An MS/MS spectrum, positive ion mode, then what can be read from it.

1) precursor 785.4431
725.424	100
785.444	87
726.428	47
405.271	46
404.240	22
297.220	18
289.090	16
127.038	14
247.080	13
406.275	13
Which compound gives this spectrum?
Ion C42H66NaO12+, likely [M+Na]+ of C42H66O12; structure open. Estimated probability 0.97. Observed at 631 s.
Assigned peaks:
  785.444 = C42H66NaO12+ precursor
  725.424 = C40H62NaO10+
  247.080 = C10H15O7+
  127.038 = C6H7O3+

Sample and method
Source: Melophlus (sponge)
Preparation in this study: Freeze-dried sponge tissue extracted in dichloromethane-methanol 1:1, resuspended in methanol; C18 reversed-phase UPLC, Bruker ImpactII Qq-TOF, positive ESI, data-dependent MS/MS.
This injection: material: frozen sponge tissue; method: C18 reversed phase, positive ESI, Bruker ImpactII Qq-TOF; setting: Guam; extract: dichloromethane-methanol (1:1)
Study: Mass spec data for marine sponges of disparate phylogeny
